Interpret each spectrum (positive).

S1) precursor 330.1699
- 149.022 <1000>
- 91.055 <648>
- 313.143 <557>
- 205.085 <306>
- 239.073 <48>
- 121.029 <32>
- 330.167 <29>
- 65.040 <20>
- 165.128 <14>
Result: Benzyl butyl phthalate, CCCCOC(=O)c1ccccc1C(=O)OCc1ccccc1 or a close isomer (C19H20O4, [M+NH4]+). Retention 1.1 min.
Chance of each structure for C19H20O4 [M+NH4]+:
- 0.99 Benzyl butyl phthalate, CCCCOC(=O)c1ccccc1C(=O)OCc1ccccc1
- 0.01 other
Annotated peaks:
- 91.055: C7H7+
- 149.022: C8H5O3+ (loss of C11H19NO)
- 205.085: C12H13O3+ (loss of C7H11NO)
- 313.143: C19H21O4+ (loss of NH3)
- 330.167: precursor

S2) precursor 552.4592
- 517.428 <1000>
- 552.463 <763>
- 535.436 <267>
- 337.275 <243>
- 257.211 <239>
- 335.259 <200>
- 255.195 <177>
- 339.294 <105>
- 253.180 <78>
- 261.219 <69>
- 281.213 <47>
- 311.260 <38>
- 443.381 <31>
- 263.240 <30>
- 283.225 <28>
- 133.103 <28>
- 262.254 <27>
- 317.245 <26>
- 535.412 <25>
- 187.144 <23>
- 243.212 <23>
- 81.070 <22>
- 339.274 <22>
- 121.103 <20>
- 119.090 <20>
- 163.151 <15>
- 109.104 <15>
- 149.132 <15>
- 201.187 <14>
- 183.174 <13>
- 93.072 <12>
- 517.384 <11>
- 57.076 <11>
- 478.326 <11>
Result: DG 30:3, C33H58O5, [M+NH4]+; diacylglycerol by its class-specific fragments. Retention 5.9 min.
Annotated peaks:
- 253.180: C15H25O3+
- 255.195: C15H27O3+
- 257.211: C15H29O3+
- 335.259: C21H35O3+
- 337.275: C21H37O3+
- 517.428: C33H57O4+ (loss of H2O + NH3)
- 535.436: C33H59O5+ (loss of NH3)
- 552.463: precursor

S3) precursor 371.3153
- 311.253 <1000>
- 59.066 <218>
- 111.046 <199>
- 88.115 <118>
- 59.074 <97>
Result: No confident match or formula. Retention 2.4 min.

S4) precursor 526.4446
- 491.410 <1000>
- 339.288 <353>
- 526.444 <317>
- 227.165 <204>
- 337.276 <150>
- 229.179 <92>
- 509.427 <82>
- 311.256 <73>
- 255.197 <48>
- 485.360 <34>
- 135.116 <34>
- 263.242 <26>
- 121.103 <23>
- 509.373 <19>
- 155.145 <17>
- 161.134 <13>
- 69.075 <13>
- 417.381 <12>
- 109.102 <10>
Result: diacylglycerol; DG 28:2; C31H56O5; [M+NH4]+. Retention 5.7 min.
Annotated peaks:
- 227.165: C13H23O3+
- 229.179: C13H25O3+
- 255.197: C15H27O3+
- 311.256: C19H35O3+
- 337.276: C21H37O3+ (loss of C10H23NO2)
- 339.288: C21H39O3+ (loss of C10H21NO2)
- 491.410: C31H55O4+ (loss of H2O + NH3)
- 526.444: precursor

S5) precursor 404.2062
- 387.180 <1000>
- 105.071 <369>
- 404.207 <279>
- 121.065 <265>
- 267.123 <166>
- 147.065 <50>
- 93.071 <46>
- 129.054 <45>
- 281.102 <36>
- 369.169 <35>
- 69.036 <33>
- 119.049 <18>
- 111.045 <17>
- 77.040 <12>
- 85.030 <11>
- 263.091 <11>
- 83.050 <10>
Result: C22H30NO6+; most likely C22H26O6 as [M+NH4]+. No structure assigned. Retention 0.5 min.
Chance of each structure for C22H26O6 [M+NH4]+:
- 0.47 Cc1ccc(C2OC3COC(c4ccc(C)cc4)OC3C(C(O)CO)O2)cc1
- 0.06 Cc1cccc(C2OC3COC(c4cccc(C)c4)OC3C(C(O)CO)O2)c1
- 0.05 Cc1ccccc1C1OC2COC(c3ccccc3C)OC2C(C(O)CO)O1
- 0.04 Cc1ccc(C2OCC(C3OC(c4ccc(C)cc4)OC3C(O)CO)O2)cc1
- 0.38 other
Annotated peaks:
- 93.071: C7H9+
- 105.071: C8H9+
- 121.065: C8H9O+
- 129.054: C6H9O3+
- 147.065: C6H11O4+
- 267.123: C14H19O5+ (loss of C8H11NO)
- 387.180: C22H27O6+ (loss of NH3)
- 404.207: precursor

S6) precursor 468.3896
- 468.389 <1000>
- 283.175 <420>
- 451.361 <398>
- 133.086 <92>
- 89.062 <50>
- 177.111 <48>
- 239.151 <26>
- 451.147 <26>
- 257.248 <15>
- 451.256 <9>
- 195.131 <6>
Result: C24H54NO7+; most likely C24H50O7 as [M+NH4]+. No structure assigned. Retention 1.7 min.
Chance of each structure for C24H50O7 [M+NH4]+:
- 0.45 Hexaethylene glycol monododecyl ether, CCCCCCCCCCCCOCCOCCOCCOCCOCCOCCO
- 0.04 CCCCCCCCCCC(C)OCCOCCOCCOCCOCCOCCO (in silico)
- 0.03 CCCCCCCC(CCCC)OCCOCCOCCOCCOCCOCCO
- 0.48 other
Annotated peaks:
- 283.175: C12H27O7+ (loss of C12H27N)
- 451.361: C24H51O7+ (loss of NH3)
- 468.389: precursor

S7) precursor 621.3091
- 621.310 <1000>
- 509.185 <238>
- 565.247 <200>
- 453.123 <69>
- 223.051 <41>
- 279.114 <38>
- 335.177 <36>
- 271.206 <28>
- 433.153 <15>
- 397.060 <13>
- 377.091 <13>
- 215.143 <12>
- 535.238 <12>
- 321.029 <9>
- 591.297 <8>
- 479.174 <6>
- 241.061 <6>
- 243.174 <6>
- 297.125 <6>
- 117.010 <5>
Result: C33H51O7P2+; most likely C33H50O7P2 as [M+H]+. No structure assigned. Class: Benzene and substituted derivatives. Retention 4.7 min.
Chance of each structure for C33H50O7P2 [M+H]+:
- 0.30 CC(C)(C)c1ccc(OP2OCC3(CO2)COP(=O)(Oc2ccc(C(C)(C)C)cc2C(C)(C)C)OC3)c(C(C)(C)C)c1
- 0.04 CC(C)(C)c1ccc(OP2(=O)OCC3(CO2)COP(=O)(c2ccc(C(C)(C)C)cc2C(C)(C)C)OC3)c(C(C)(C)C)c1 (in silico)
- 0.66 other
Annotated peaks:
- 215.143: C15H19O+
- 223.051: C11H12O3P+
- 271.206: C19H27O+
- 279.114: C15H20O3P+
- 377.091: C15H23O7P2+
- 397.060: C17H19O7P2+
- 433.153: C19H31O7P2+ (loss of C14H20)
- 453.123: C21H27O7P2+ (loss of C12H24)
- 509.185: C25H35O7P2+ (loss of C8H16)
- 535.238: C28H41O6P2+ (loss of C5H10O)
- 565.247: C29H43O7P2+ (loss of C4H8)
- 621.310: precursor

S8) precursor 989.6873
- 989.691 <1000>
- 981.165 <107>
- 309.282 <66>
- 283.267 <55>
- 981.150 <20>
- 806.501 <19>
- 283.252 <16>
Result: Not annotated. Retention 5.6 min.

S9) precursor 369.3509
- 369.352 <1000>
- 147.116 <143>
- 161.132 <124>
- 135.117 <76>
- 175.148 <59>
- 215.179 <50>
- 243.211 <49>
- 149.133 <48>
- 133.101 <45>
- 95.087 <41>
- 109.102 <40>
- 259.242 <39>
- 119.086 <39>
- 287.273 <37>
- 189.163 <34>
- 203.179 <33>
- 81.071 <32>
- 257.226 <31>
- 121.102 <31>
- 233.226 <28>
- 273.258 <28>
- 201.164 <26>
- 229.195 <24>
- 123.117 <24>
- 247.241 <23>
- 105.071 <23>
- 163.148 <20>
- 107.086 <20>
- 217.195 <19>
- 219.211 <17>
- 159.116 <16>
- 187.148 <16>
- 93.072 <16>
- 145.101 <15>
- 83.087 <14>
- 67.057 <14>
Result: Composition C27H45+; not identified further. Retention 5.8 min.
Annotated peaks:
- 83.087: C6H11+
- 95.087: C7H11+
- 105.071: C8H9+
- 107.086: C8H11+
- 109.102: C8H13+
- 119.086: C9H11+
- 121.102: C9H13+
- 123.117: C9H15+
- 133.101: C10H13+
- 135.117: C10H15+
- 145.101: C11H13+
- 147.116: C11H15+
- 149.133: C11H17+
- 159.116: C12H15+
- 161.132: C12H17+
- 163.148: C12H19+
- 175.148: C13H19+ (loss of C14H26)
- 187.148: C14H19+ (loss of C13H26)
- 189.163: C14H21+ (loss of C13H24)
- 201.164: C15H21+ (loss of C12H24)
- 203.179: C15H23+ (loss of C12H22)
- 215.179: C16H23+ (loss of C11H22)
- 217.195: C16H25+ (loss of C11H20)
- 219.211: C16H27+ (loss of C11H18)
- 229.195: C17H25+ (loss of C10H20)
- 233.226: C17H29+ (loss of C10H16)
- 243.211: C18H27+ (loss of C9H18)
- 247.241: C18H31+ (loss of C9H14)
- 257.226: C19H29+ (loss of C8H16)
- 259.242: C19H31+ (loss of C8H14)
- 273.258: C20H33+ (loss of C7H12)
- 287.273: C21H35+ (loss of C6H10)
- 369.352: precursor

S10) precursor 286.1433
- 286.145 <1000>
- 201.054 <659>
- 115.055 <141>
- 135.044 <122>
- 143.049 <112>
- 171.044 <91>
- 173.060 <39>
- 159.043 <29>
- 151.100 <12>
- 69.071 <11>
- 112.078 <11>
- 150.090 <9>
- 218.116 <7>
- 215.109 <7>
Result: Neutral formula C17H19NO3 ([M+H]+); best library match Piperine, SMILES c12cc(C=CC=CC(=O)N3CCCCC3)ccc1OCO2. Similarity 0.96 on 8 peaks. Retention 0.6 min.
Annotated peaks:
- 115.055: C9H7+ (loss of C8H13NO3)
- 135.044: C8H7O2+ (loss of C9H13NO)
- 143.049: C10H7O+ (loss of C7H13NO2)
- 159.043: C10H7O2+ (loss of C7H13NO)
- 171.044: C11H7O2+ (loss of C6H13NO)
- 173.060: C11H9O2+ (piece *C=CC=Cc1ccc2c(c1)OCO2)
- 201.054: C12H9O3+ (piece *C(=O)C=CC=Cc1ccc2c(c1)OCO2)
- 286.145: precursor

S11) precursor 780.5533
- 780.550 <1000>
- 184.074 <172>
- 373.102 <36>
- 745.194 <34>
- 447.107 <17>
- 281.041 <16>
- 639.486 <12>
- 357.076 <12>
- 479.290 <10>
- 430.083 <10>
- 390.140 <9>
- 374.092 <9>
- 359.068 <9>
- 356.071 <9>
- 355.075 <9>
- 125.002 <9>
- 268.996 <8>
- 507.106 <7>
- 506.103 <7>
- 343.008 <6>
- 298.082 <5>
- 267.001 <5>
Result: phosphatidylcholine; PC 36:5; C44H78NO8P; [M+H]+. Retention 5.3 min.
Annotated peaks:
- 184.074: C5H15NO4P+
- 281.041: C9H14O8P+
- 479.290: C27H44O5P+
- 780.550: precursor

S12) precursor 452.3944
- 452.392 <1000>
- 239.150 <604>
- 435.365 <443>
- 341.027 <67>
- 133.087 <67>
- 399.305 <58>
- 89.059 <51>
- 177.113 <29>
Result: C24H54NO6+; most likely C24H50O6 as [M+NH4]+. No structure assigned. Retention 2.5 min.
Chance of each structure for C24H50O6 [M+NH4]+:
- 0.43 CCCCCCCCCCCCCCOCCOCCOCCOCCOCCO
- 0.05 CCCCCCCCCCCCC(C)OCCOCCOCCOCCOCCO (in silico)
- 0.52 other
Annotated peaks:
- 239.150: C10H23O6+
- 435.365: C24H51O6+ (loss of NH3)
- 452.392: precursor

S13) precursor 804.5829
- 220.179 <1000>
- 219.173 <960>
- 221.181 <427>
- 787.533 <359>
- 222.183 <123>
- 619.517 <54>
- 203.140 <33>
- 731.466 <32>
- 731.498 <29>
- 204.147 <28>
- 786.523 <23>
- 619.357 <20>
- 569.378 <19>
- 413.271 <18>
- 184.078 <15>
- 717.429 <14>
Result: Unknown. Retention 5.6 min.

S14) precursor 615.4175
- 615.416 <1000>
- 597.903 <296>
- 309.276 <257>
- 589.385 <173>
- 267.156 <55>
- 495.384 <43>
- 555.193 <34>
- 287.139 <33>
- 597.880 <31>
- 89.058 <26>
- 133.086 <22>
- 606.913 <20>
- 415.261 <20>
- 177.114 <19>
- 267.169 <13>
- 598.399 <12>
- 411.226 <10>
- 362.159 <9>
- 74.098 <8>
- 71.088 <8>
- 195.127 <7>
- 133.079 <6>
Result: Not annotated. Retention 1.4 min.

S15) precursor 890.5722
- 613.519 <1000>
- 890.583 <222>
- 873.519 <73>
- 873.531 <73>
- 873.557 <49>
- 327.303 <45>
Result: [M+NH4]+ of PI 37:4, C46H81O13P (rule-based lipid annotation). Retention 5.7 min.
Annotated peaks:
- 327.303: C24H39+
- 613.519: C40H69O4+
- 890.583: precursor

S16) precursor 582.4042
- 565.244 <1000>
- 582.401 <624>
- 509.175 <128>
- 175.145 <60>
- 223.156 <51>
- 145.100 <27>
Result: Unknown. Retention 3.5 min.

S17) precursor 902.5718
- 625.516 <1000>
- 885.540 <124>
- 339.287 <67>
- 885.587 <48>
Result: C47H85NO13P+; most likely C47H81O13P as [M+NH4]+. No structure assigned. Class: Glycerophospholipids. Retention 5.4 min.
Annotated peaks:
- 339.287: C21H39O3+

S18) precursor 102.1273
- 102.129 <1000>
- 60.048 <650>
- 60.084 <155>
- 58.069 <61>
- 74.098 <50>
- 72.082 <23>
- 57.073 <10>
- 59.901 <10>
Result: No confident match or formula. Retention 4.9 min.

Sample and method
Species: Homo sapiens
Method: positive ion mode
Treatment: vehicle control (untreated)
Material: white adipose tissue
Study: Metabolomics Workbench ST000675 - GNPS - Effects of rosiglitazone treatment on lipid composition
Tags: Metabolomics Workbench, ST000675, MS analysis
